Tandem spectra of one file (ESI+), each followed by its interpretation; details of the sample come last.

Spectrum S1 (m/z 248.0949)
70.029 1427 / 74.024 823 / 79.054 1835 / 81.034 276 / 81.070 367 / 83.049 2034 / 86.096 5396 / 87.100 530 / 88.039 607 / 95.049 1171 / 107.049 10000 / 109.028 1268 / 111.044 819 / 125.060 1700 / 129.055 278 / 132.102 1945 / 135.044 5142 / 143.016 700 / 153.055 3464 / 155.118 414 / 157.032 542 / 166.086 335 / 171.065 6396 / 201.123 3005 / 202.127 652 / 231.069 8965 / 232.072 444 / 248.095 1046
The ion is C10H18NO4S+. Estimated probability 0.97. Retention 43 s.
Peak formulas, by exact mass: 79.054 = C6H7+ | 83.049 = C5H7O+ | 95.049 = C6H7O+ | 107.049 = C7H7O+ | 109.028 = C6H5O2+ | 111.044 = C6H7O2+ | 125.060 = C7H9O2+ | 135.044 = C8H7O2+ | 143.016 = C6H7O2S+ | 153.055 = C8H9O3+ (loss of C2H9NOS) | 157.032 = C7H9O2S+ (loss of C3H9NO2) | 171.065 = C8H11O4+ (loss of C2H7NS) | 231.069 = C10H15O4S+ (loss of NH3) | 248.095 = precursor

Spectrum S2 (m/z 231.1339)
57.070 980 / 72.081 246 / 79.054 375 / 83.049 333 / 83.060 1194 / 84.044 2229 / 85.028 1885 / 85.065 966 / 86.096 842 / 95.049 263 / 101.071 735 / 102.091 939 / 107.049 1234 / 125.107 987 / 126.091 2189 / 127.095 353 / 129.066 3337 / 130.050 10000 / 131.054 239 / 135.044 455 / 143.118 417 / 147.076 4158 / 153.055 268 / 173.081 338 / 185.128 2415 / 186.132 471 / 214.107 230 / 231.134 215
Ion C10H19N2O4+, likely [M+H]+ of C10H18N2O4; structure open. Likely class: Carboxylic acids and derivatives. Estimated probability 0.99. Retention 43 s.
Chance of each structure for C10H18N2O4 [M+H]+: valerylglutamine, CCCCC(=O)NC(CCC(N)=O)C(=O)O (21%) | isovalerylglutamine, CC(C)CC(=O)NC(CCC(N)=O)C(=O)O (6%) | other (73%)
Peak formulas, by exact mass: 57.070 = C4H9+ | 83.060 = C4H7N2+ | 84.044 = C4H6NO+ | 85.028 = C4H5O2+ | 85.065 = C5H9O+ | 86.096 = C5H12N+ | 101.071 = C4H9N2O+ | 102.091 = C5H12NO+ | 107.049 = C7H7O+ | 125.107 = C7H13N2+ | 126.091 = C7H12NO+ | 129.066 = C5H9N2O2+ | 130.050 = C5H8NO3+ | 135.044 = C8H7O2+ (loss of C2H12N2O2) | 143.118 = C7H15N2O+ (loss of C3H4O3) | 147.076 = C5H11N2O3+ (loss of C5H8O) | 185.128 = C9H17N2O2+ (loss of CH2O2) | 231.134 = precursor

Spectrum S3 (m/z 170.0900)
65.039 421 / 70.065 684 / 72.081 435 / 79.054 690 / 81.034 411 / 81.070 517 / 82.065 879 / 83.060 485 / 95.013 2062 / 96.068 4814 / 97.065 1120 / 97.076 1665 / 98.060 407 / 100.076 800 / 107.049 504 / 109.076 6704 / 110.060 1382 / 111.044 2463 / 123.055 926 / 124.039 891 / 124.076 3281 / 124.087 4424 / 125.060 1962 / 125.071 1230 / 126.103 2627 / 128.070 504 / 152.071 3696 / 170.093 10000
Ion C7H12N3O2+, likely [M+H]+ of C7H11N3O2; structure open. Estimated probability 0.91. Retention 46 s.
Chance of each structure for C7H11N3O2 [M+H]+: 1-Methyl-L-histidine, Cn1cnc(CC(N)C(=O)O)c1 (9%) | 3-methylhistidine, Cn1cncc1CC(N)C(=O)O (3%) | other (88%)
Peak formulas, by exact mass: 65.039 = C5H5+ | 70.065 = C4H8N+ | 72.081 = C4H10N+ (loss of C3H2N2O2) | 79.054 = C6H7+ (loss of CH5N3O2) | 81.034 = C5H5O+ (loss of C2H7N3O) | 81.070 = C6H9+ (loss of CH3N3O2) | 82.065 = C5H8N+ (loss of C2H4N2O2) | 83.060 = C4H7N2+ (loss of C3H5NO2) | 95.013 = C5H3O2+ (loss of C2H9N3) | 97.065 = C6H9O+ (loss of CH3N3O) | 97.076 = C5H9N2+ (loss of C2H3NO2) | 98.060 = C5H8NO+ (loss of C2H4N2O) | 100.076 = C5H10NO+ (loss of C2H2N2O) | 109.076 = C6H9N2+ (loss of CH3NO2) | 110.060 = C6H8NO+ (loss of CH4N2O) | 111.044 = C6H7O2+ (loss of CH5N3) | 123.055 = C6H7N2O+ (loss of CH5NO) | 124.039 = C6H6NO2+ (loss of CH6N2) | 124.087 = C6H10N3+ (loss of CH2O2) | 125.071 = C6H9N2O+ (loss of CH3NO) | 126.103 = C6H12N3+ (loss of CO2) | 128.070 = C6H10NO2+ (loss of CH2N2) | 170.093 = precursor

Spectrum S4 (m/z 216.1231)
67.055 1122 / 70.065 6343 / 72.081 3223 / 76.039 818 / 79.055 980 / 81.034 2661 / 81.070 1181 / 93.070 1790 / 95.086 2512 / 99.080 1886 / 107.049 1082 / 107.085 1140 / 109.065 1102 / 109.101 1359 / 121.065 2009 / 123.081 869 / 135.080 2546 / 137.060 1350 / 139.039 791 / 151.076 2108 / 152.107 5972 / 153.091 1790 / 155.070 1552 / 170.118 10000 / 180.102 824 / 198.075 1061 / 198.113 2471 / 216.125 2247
Ion C10H18NO4+, likely [M+H]+ of C10H17NO4; structure open. Estimated probability 0.97. Retention 46 s.
Peak formulas, by exact mass: 67.055 = C5H7+ | 70.065 = C4H8N+ | 72.081 = C4H10N+ | 76.039 = C2H6NO2+ | 79.055 = C6H7+ | 81.034 = C5H5O+ | 81.070 = C6H9+ | 93.070 = C7H9+ | 95.086 = C7H11+ | 99.080 = C6H11O+ | 107.049 = C7H7O+ | 107.085 = C8H11+ | 109.065 = C7H9O+ | 109.101 = C8H13+ | 121.065 = C8H9O+ (loss of C2H9NO3) | 123.081 = C8H11O+ (loss of C2H7NO3) | 135.080 = C9H11O+ (loss of CH7NO3) | 137.060 = C8H9O2+ (loss of C2H9NO2) | 139.039 = C7H7O3+ (loss of C3H11NO) | 151.076 = C9H11O2+ (loss of CH7NO2) | 152.107 = C9H14NO+ (loss of CH2O2 + H2O) | 153.091 = C9H13O2+ (loss of CH5NO2) | 155.070 = C8H11O3+ (loss of C2H7NO) | 170.118 = C9H16NO2+ (loss of CH2O2) | 180.102 = C10H14NO2+ (loss of 2 H2O) | 198.113 = C10H16NO3+ (loss of H2O) | 216.125 = precursor

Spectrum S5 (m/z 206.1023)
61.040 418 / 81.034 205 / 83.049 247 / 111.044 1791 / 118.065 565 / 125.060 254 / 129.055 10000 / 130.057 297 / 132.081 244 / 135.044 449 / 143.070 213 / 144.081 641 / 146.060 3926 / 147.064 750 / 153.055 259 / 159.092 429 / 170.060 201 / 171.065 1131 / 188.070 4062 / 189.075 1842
Ion C8H16NO5+, likely [M+NH4]+ of C8H12O5; structure open. Estimated probability 0.97. Retention 47 s.
Chance of each structure for C8H12O5 [M+NH4]+: 2-[(2S,5R)-5-(carboxymethyl)oxolan-2-yl]acetic acid, O=C(O)CC1CCC(CC(=O)O)O1 (28%) | other (72%)
Peak formulas, by exact mass: 111.044 = C6H7O2+ (loss of C2H9NO3) | 129.055 = C6H9O3+ (loss of C2H7NO2) | 135.044 = C8H7O2+ (loss of H9NO3) | 171.065 = C8H11O4+ (loss of H2O + NH3)

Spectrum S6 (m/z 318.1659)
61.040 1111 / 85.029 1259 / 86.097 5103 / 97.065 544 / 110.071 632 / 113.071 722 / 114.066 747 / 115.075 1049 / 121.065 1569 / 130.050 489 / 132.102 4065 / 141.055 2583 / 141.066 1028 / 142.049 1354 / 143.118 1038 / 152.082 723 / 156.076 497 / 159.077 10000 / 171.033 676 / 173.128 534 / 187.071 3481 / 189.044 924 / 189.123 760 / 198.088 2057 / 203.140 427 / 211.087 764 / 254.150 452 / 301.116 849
Ion C13H24N3O6+, likely [M+H]+ of C13H23N3O6; structure open. Estimated probability 0.93. Retention 47 s.
Peak formulas, by exact mass: 85.029 = C4H5O2+ | 86.097 = C5H12N+ | 97.065 = C6H9O+ | 110.071 = C5H8N3+ | 113.071 = C5H9N2O+ | 114.066 = C4H8N3O+ | 115.075 = C6H11O2+ | 121.065 = C8H9O+ | 130.050 = C5H8NO3+ | 132.102 = C6H14NO2+ | 141.055 = C7H9O3+ | 141.066 = C6H9N2O2+ | 142.049 = C6H8NO3+ | 143.118 = C7H15N2O+ | 152.082 = C7H10N3O+ | 156.076 = C6H10N3O2+ | 159.077 = C6H11N2O3+ | 173.128 = C8H17N2O2+ | 187.071 = C7H11N2O4+ | 189.123 = C8H17N2O3+ | 198.088 = C8H12N3O3+ | 203.140 = C9H19N2O3+ | 254.150 = C12H20N3O3+ (loss of CH2O2 + H2O)

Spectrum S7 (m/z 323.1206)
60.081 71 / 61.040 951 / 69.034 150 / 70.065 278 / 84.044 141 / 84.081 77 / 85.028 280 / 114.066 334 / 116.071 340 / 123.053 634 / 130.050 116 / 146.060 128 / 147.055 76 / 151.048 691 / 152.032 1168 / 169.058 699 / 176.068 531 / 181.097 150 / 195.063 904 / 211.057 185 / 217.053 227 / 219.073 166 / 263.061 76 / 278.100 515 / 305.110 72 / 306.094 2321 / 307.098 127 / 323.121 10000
Ion C13H20N2NaO6+, likely [M+Na]+ of C13H20N2O6; structure open. Likely class: Carboxylic acids and derivatives. Estimated probability 0.93. Retention 49 s.
Peak formulas, by exact mass: 69.034 = C4H5O+ | 70.065 = C4H8N+ | 84.044 = C4H6NO+ | 85.028 = C4H5O2+ | 116.071 = C5H10NO2+ | 123.053 = C4H8N2NaO+ | 130.050 = C5H8NO3+ | 146.060 = C9H8NO+ | 151.048 = C5H8N2NaO2+ | 152.032 = C5H7NNaO3+ | 169.058 = C5H10N2NaO3+ | 176.068 = C8H11NNaO2+ | 181.097 = C9H13N2O2+ | 195.063 = C8H12NaO4+ | 211.057 = C8H12NaO5+ | 219.073 = C9H12N2NaO3+ | 278.100 = C12H17NNaO5+ (loss of CH3NO) | 306.094 = C13H17NNaO6+ (loss of NH3) | 323.121 = precursor

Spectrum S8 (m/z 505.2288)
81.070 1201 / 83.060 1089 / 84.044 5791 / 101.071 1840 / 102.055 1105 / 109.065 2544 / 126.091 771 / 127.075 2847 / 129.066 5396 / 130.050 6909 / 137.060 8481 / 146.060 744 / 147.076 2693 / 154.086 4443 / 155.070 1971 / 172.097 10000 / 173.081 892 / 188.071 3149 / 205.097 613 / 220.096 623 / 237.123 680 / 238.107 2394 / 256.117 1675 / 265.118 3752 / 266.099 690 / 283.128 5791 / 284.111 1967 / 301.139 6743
Ion C24H33N4O8+, likely [M+H]+ of C24H32N4O8; structure open. Likely class: Carboxylic acids and derivatives. Estimated probability 0.96. Retention 50 s.
Peak formulas, by exact mass: 81.070 = C6H9+ | 83.060 = C4H7N2+ | 84.044 = C4H6NO+ | 101.071 = C4H9N2O+ | 102.055 = C4H8NO2+ | 109.065 = C7H9O+ | 126.091 = C7H12NO+ | 127.075 = C7H11O2+ | 129.066 = C5H9N2O2+ | 130.050 = C5H8NO3+ | 137.060 = C8H9O2+ | 146.060 = C9H8NO+ | 147.076 = C5H11N2O3+ | 154.086 = C8H12NO2+ | 155.070 = C8H11O3+ | 172.097 = C8H14NO3+ | 173.081 = C8H13O4+ | 188.071 = C11H10NO2+ | 205.097 = C11H13N2O2+ | 220.096 = C12H14NO3+ | 237.123 = C12H17N2O3+ | 238.107 = C12H16NO4+ | 256.117 = C12H18NO5+ | 265.118 = C13H17N2O4+ | 283.128 = C13H19N2O5+ | 284.111 = C11H16N4O5+• | 301.139 = C13H21N2O6+

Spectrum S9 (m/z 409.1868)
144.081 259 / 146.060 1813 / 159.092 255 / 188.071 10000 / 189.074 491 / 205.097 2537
The ion is C22H25N4O4+. Likely class: Indoles and derivatives. Estimated probability 0.99. Retention 51 s.
Chance of each structure for C11H12N2O2 [2M+H]+: Tryptophan, NC(Cc1c[nH]c2ccccc12)C(=O)O (30%) | other (70%)
Peak formulas, by exact mass: 146.060 = C9H8NO+ | 188.071 = C11H10NO2+ | 205.097 = C11H13N2O2+

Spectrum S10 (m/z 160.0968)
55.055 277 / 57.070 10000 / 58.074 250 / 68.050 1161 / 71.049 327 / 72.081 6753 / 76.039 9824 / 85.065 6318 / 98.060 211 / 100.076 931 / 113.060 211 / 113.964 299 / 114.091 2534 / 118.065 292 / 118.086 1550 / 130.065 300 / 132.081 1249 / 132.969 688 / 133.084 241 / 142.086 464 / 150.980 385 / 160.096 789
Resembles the [M+H]+ spectrum of a known compound (CCCCC(=O)NC(CCC)C(=O)O, m/z 202.1438); the precursor differs by -C3H6. Ion C7H14NO3+, neutral C7H13NO3. The link is tentative. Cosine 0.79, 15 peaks. Retention 55 s.
Peak formulas, by exact mass: 55.055 = C4H7+ | 57.070 = C4H9+ | 72.081 = C4H10N+ (loss of C3H4O3) | 76.039 = C2H6NO2+ (loss of C5H8O) | 85.065 = C5H9O+ (loss of C2H5NO2) | 114.091 = C6H12NO+ (loss of CH2O2) | 118.086 = C5H12NO2+ (loss of C2H2O) | 142.086 = C7H12NO2+ (loss of H2O) | 160.096 = precursor

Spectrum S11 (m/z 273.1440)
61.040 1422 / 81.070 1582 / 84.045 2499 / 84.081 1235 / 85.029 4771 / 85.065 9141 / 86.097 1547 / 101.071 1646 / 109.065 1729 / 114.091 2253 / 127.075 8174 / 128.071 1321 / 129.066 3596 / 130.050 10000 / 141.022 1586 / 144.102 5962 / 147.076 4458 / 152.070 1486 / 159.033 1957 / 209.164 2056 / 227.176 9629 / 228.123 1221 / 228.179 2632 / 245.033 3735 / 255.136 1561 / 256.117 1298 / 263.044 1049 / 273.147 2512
Ion C12H21N2O5+, likely [M+H]+ of C12H20N2O5; structure open. Likely class: Carboxylic acids and derivatives. Estimated probability 0.98. Retention 56 s.
Peak formulas, by exact mass: 81.070 = C6H9+ | 84.045 = C4H6NO+ | 84.081 = C5H10N+ | 85.029 = C4H5O2+ | 85.065 = C5H9O+ | 86.097 = C5H12N+ | 101.071 = C4H9N2O+ | 109.065 = C7H9O+ | 114.091 = C6H12NO+ | 127.075 = C7H11O2+ | 128.071 = C6H10NO2+ | 129.066 = C5H9N2O2+ | 130.050 = C5H8NO3+ | 144.102 = C7H14NO2+ | 147.076 = C5H11N2O3+ | 152.070 = C8H10NO2+ | 228.123 = C11H18NO4+ (loss of CH3NO) | 256.117 = C12H18NO5+ (loss of NH3) | 273.147 = precursor

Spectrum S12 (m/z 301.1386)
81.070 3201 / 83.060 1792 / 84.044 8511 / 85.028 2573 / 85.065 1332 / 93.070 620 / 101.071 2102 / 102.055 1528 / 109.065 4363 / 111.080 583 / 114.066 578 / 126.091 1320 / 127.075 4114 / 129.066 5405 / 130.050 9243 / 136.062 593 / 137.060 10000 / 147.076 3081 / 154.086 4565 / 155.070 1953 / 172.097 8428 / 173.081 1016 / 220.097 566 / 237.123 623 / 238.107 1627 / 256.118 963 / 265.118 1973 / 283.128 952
Ion C13H21N2O6+, likely [M+H]+ of C13H20N2O6; structure open. Likely class: Carboxylic acids and derivatives. Estimated probability 0.94. Retention 56 s.
Peak formulas, by exact mass: 81.070 = C6H9+ | 83.060 = C4H7N2+ | 84.044 = C4H6NO+ | 85.028 = C4H5O2+ | 85.065 = C5H9O+ | 93.070 = C7H9+ | 101.071 = C4H9N2O+ | 102.055 = C4H8NO2+ | 109.065 = C7H9O+ | 111.080 = C7H11O+ | 126.091 = C7H12NO+ | 127.075 = C7H11O2+ | 129.066 = C5H9N2O2+ | 130.050 = C5H8NO3+ | 137.060 = C8H9O2+ | 147.076 = C5H11N2O3+ | 154.086 = C8H12NO2+ | 155.070 = C8H11O3+ | 172.097 = C8H14NO3+ | 173.081 = C8H13O4+ | 220.097 = C12H14NO3+ (loss of CH7NO3) | 237.123 = C12H17N2O3+ (loss of CH2O2 + H2O) | 238.107 = C12H16NO4+ (loss of CH5NO2) | 256.118 = C12H18NO5+ (loss of CH3NO) | 265.118 = C13H17N2O4+ (loss of 2 H2O) | 283.128 = C13H19N2O5+ (loss of H2O)

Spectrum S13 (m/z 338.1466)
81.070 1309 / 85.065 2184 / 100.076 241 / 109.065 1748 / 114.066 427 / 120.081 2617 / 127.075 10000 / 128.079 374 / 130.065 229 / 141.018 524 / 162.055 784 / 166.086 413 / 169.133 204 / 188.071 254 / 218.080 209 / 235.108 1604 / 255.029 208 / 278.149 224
The ion is C13H24NO9+. Estimated probability 0.95. Retention 56 s.
Peak formulas, by exact mass: 81.070 = C6H9+ | 85.065 = C5H9O+ | 109.065 = C7H9O+ | 127.075 = C7H11O2+ | 141.018 = C6H5O4+ | 162.055 = C9H8NO2+ | 166.086 = C9H12NO2+

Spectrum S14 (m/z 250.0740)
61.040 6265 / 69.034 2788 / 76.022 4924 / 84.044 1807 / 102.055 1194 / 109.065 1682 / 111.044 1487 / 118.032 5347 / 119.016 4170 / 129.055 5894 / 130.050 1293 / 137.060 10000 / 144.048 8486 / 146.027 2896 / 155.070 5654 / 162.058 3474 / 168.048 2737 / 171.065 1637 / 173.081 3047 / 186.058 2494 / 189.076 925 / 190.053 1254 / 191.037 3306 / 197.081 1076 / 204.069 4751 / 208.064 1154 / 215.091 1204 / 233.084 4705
Ion C9H16NO5S+, likely [M+H]+ of C9H15NO5S; structure open. Estimated probability 0.99. Retention 58 s.
Chance of each structure for C9H15NO5S [M+H]+: CC(=O)NC(CSCC(C)C(=O)O)C(=O)O (16%) | 3-[(2R)-2-acetamido-2-carboxyethyl]sulfanylbutanoic acid, CC(=O)NC(CSC(C)CC(=O)O)C(=O)O (10%) | other (74%)
Peak formulas, by exact mass: 69.034 = C4H5O+ | 76.022 = C2H6NS+ | 84.044 = C4H6NO+ | 102.055 = C4H8NO2+ | 109.065 = C7H9O+ | 111.044 = C6H7O2+ | 118.032 = C4H8NOS+ | 119.016 = C4H7O2S+ | 129.055 = C6H9O3+ | 130.050 = C5H8NO3+ | 137.060 = C8H9O2+ | 144.048 = C6H10NOS+ | 146.027 = C5H8NO2S+ | 155.070 = C8H11O3+ (loss of CH5NO2S) | 162.058 = C6H12NO2S+ (loss of C3H4O3) | 168.048 = C8H10NOS+ (loss of CH6O4) | 171.065 = C8H11O4+ (loss of CH5NOS) | 173.081 = C8H13O4+ (loss of CH3NOS) | 186.058 = C8H12NO2S+ (loss of CH2O2 + H2O) | 189.076 = C8H13O5+ (loss of CH3NS) | 190.053 = C7H12NO3S+ (loss of C2H4O2) | 191.037 = C7H11O4S+ (loss of C2H5NO) | 204.069 = C8H14NO3S+ (loss of CH2O2) | 208.064 = C7H14NO4S+ (loss of C2H2O)

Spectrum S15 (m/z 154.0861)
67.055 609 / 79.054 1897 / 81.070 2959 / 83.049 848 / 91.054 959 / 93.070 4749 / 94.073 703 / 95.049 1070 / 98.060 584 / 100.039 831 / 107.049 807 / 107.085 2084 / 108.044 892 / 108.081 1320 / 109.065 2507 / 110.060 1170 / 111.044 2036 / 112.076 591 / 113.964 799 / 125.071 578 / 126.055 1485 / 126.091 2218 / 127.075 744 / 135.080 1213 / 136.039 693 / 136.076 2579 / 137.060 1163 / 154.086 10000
Tentative composition C8H12NO2+. Estimated probability 0.89. Retention 58 s.
Peak formulas, by exact mass: 67.055 = C5H7+ (loss of C3H5NO2) | 79.054 = C6H7+ (loss of C2H5NO2) | 81.070 = C6H9+ (loss of C2H3NO2) | 83.049 = C5H7O+ (loss of C3H5NO) | 91.054 = C7H7+ (loss of CH5NO2) | 93.070 = C7H9+ (loss of CH3NO2) | 95.049 = C6H7O+ (loss of C2H5NO) | 98.060 = C5H8NO+ (loss of C3H4O) | 100.039 = C4H6NO2+ (loss of C4H6) | 107.049 = C7H7O+ (loss of CH5NO) | 108.044 = C6H6NO+ (loss of C2H6O) | 108.081 = C7H10N+ (loss of CH2O2) | 109.065 = C7H9O+ (loss of CH3NO) | 110.060 = C6H8NO+ (loss of C2H4O) | 111.044 = C6H7O2+ (loss of C2H5N) | 112.076 = C6H10NO+ (loss of C2H2O) | 126.055 = C6H8NO2+ (loss of C2H4) | 126.091 = C7H12NO+ (loss of CO) | 127.075 = C7H11O2+ (loss of HCN) | 136.076 = C8H10NO+ (loss of H2O) | 137.060 = C8H9O2+ (loss of NH3) | 154.086 = precursor

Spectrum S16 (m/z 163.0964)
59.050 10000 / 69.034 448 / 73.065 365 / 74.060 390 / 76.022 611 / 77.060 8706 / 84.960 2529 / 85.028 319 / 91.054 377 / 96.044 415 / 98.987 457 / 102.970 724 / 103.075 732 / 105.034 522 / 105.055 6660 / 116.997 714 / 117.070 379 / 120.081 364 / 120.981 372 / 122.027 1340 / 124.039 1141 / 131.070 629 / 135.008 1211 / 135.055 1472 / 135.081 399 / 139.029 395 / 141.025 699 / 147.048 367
Ion C7H15O4+, likely [M+H]+ of C7H14O4; structure open. Estimated probability 0.99. Retention 60 s.
Peak formulas, by exact mass: 59.050 = C3H7O+ | 69.034 = C4H5O+ (loss of C3H10O3) | 77.060 = C3H9O2+ (loss of C4H6O2) | 103.075 = C5H11O2+ (loss of C2H4O2) | 105.055 = C4H9O3+ (loss of C3H6O) | 131.070 = C6H11O3+ (loss of CH4O)

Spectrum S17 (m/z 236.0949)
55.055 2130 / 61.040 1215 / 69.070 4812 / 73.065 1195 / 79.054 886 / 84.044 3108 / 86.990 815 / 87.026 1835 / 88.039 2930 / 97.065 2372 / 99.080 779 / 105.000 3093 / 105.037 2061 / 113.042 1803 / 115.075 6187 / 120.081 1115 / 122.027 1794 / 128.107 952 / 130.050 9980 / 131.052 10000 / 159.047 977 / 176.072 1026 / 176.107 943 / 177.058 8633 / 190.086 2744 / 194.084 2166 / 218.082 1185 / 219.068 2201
Ion C9H18NO4S+, likely [M+H]+ of C9H17NO4S; structure open. Likely class: Carboxylic acids and derivatives. Estimated probability 0.96. Retention 60 s.
Chance of each structure for C9H17NO4S [M+H]+: 2-acetamido-3-(4-hydroxybutan-2-ylsulfanyl)propanoic acid, CC(=O)NC(CSC(C)CCO)C(=O)O (12%) | CC(=O)NC(CSCC(C)CO)C(=O)O (5%) | other (83%)
Peak formulas, by exact mass: 55.055 = C4H7+ | 69.070 = C5H9+ | 73.065 = C4H9O+ | 79.054 = C6H7+ | 84.044 = C4H6NO+ | 86.990 = C3H3OS+ | 87.026 = C4H7S+ | 88.039 = C3H6NO2+ | 97.065 = C6H9O+ | 99.080 = C6H11O+ | 105.000 = C3H5O2S+ | 105.037 = C4H9OS+ | 113.042 = C6H9S+ | 115.075 = C6H11O2+ | 120.081 = C8H10N+ | 122.027 = C3H8NO2S+ | 128.107 = C7H14NO+ | 130.050 = C5H8NO3+ | 131.052 = C6H11OS+ | 159.047 = C7H11O2S+ (loss of C2H7NO2) | 177.058 = C7H13O3S+ (loss of C2H5NO) | 194.084 = C7H16NO3S+ (loss of C2H2O) | 219.068 = C9H15O4S+ (loss of NH3)

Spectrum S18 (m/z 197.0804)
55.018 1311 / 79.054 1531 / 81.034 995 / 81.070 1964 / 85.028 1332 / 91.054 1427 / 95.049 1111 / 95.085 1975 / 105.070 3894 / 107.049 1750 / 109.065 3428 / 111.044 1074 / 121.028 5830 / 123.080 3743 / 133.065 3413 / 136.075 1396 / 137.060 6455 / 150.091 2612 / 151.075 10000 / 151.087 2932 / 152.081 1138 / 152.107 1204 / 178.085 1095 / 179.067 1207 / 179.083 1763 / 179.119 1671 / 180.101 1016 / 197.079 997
Ion C10H13O4+, likely [M+H]+ of C10H12O4; structure open. Estimated probability 0.96. Retention 61 s.
Peak formulas, by exact mass: 55.018 = C3H3O+ | 79.054 = C6H7+ | 81.034 = C5H5O+ | 81.070 = C6H9+ | 85.028 = C4H5O2+ | 91.054 = C7H7+ | 95.049 = C6H7O+ | 95.085 = C7H11+ | 105.070 = C8H9+ (loss of C2H4O4) | 107.049 = C7H7O+ (loss of C3H6O3) | 109.065 = C7H9O+ (loss of C3H4O3) | 111.044 = C6H7O2+ (loss of C4H6O2) | 121.028 = C7H5O2+ (loss of C3H8O2) | 123.080 = C8H11O+ (loss of C2H2O3) | 133.065 = C9H9O+ (loss of CH2O2 + H2O) | 137.060 = C8H9O2+ (loss of C2H4O2) | 151.075 = C9H11O2+ (loss of CH2O2) | 197.079 = precursor

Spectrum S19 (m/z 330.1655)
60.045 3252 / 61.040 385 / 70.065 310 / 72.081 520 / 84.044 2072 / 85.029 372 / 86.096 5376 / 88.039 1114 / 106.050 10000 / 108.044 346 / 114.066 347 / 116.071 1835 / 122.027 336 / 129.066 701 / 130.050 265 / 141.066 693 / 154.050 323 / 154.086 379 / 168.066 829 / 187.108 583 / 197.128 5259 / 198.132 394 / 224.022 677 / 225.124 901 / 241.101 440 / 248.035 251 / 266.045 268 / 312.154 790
The ion is C14H24N3O6+. Estimated probability 0.97. Retention 61 s.
Peak formulas, by exact mass: 60.045 = C2H6NO+ | 72.081 = C4H10N+ | 84.044 = C4H6NO+ | 86.096 = C5H12N+ | 88.039 = C3H6NO2+ | 106.050 = C3H8NO3+ | 116.071 = C5H10NO2+ | 129.066 = C5H9N2O2+ | 141.066 = C6H9N2O2+ | 168.066 = C8H10NO3+ | 187.108 = C8H15N2O3+ | 197.128 = C10H17N2O2+ | 225.124 = C11H17N2O3+ | 312.154 = C14H22N3O5+ (loss of H2O)

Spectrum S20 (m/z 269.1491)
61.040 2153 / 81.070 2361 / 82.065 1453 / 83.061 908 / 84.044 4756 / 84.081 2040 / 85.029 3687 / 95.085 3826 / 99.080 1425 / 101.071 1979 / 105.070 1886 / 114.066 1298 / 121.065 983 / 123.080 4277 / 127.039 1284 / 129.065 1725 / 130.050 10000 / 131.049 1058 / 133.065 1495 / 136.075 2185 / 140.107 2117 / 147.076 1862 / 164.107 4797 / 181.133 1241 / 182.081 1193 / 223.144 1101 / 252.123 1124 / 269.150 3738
Ion C13H21N2O4+, likely [M+H]+ of C13H20N2O4; structure open. Likely class: Carboxylic acids and derivatives. Estimated probability 0.79. Retention 62 s.
Peak formulas, by exact mass: 81.070 = C6H9+ | 82.065 = C5H8N+ | 83.061 = C4H7N2+ | 84.044 = C4H6NO+ | 84.081 = C5H10N+ | 85.029 = C4H5O2+ | 95.085 = C7H11+ | 99.080 = C6H11O+ | 101.071 = C4H9N2O+ | 105.070 = C8H9+ | 121.065 = C8H9O+ | 123.080 = C8H11O+ | 127.039 = C6H7O3+ | 129.065 = C5H9N2O2+ | 130.050 = C5H8NO3+ | 131.049 = C9H7O+ | 133.065 = C9H9O+ | 136.075 = C8H10NO+ | 140.107 = C8H14NO+ | 147.076 = C5H11N2O3+ | 164.107 = C10H14NO+ | 181.133 = C10H17N2O+ (loss of C3H4O3) | 182.081 = C9H12NO3+ (loss of C4H9NO) | 223.144 = C12H19N2O2+ (loss of CH2O2) | 252.123 = C13H18NO4+ (loss of NH3) | 269.150 = precursor

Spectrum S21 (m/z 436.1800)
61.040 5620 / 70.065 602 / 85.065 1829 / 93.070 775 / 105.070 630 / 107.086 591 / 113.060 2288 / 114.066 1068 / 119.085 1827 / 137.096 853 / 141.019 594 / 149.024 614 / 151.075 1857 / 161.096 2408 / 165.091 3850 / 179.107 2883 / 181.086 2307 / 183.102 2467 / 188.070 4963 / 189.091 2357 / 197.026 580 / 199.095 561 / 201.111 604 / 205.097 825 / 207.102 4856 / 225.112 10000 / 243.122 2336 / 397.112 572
The ion is C18H30NO11+. Estimated probability 0.99. Retention 63 s.
Peak formulas, by exact mass: 85.065 = C5H9O+ | 93.070 = C7H9+ | 105.070 = C8H9+ | 107.086 = C8H11+ | 113.060 = C6H9O2+ | 119.085 = C9H11+ | 137.096 = C9H13O+ | 141.019 = C6H5O4+ | 149.024 = C8H5O3+ | 151.075 = C9H11O2+ | 161.096 = C11H13O+ | 165.091 = C10H13O2+ | 179.107 = C11H15O2+ | 181.086 = C10H13O3+ | 183.102 = C10H15O3+ | 188.070 = C11H10NO2+ | 189.091 = C12H13O2+ | 201.111 = C10H17O4+ | 207.102 = C12H15O3+ | 225.112 = C12H17O4+ | 243.122 = C12H19O5+

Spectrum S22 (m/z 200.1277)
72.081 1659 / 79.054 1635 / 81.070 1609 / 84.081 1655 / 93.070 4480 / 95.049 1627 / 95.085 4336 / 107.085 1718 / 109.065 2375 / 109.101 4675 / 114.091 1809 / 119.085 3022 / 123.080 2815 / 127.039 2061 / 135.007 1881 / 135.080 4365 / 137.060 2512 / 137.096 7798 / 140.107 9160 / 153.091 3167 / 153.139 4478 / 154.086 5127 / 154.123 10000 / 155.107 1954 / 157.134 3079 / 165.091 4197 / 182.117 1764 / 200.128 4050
The ion is C10H18NO3+. Estimated probability 1.00. Retention 63 s.
Peak formulas, by exact mass: 79.054 = C6H7+ | 81.070 = C6H9+ | 93.070 = C7H9+ | 95.049 = C6H7O+ | 95.085 = C7H11+ | 107.085 = C8H11+ (loss of C2H7NO3) | 109.065 = C7H9O+ (loss of C3H9NO2) | 109.101 = C8H13+ (loss of C2H5NO3) | 119.085 = C9H11+ (loss of CH7NO3) | 123.080 = C8H11O+ (loss of C2H7NO2) | 127.039 = C6H7O3+ (loss of C4H11N) | 135.080 = C9H11O+ (loss of CH7NO2) | 137.060 = C8H9O2+ (loss of C2H9NO) | 137.096 = C9H13O+ (loss of CH5NO2) | 153.091 = C9H13O2+ (loss of CH5NO) | 154.086 = C8H12NO2+ (loss of C2H6O) | 154.123 = C9H16NO+ (loss of CH2O2) | 155.107 = C9H15O2+ (loss of CH3NO) | 165.091 = C10H13O2+ (loss of H2O + NH3) | 182.117 = C10H16NO2+ (loss of H2O) | 200.128 = precursor

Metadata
Organism or sample type: Homo sapiens
Acquired on: Q Exactive
Preparation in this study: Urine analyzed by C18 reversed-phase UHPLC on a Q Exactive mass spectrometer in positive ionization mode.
Material: urine
Method: C18 RP-UHPLC positive mode, Q Exactive
Clinical group: type 1 diabetes
Title: SEED Grants - - Urine
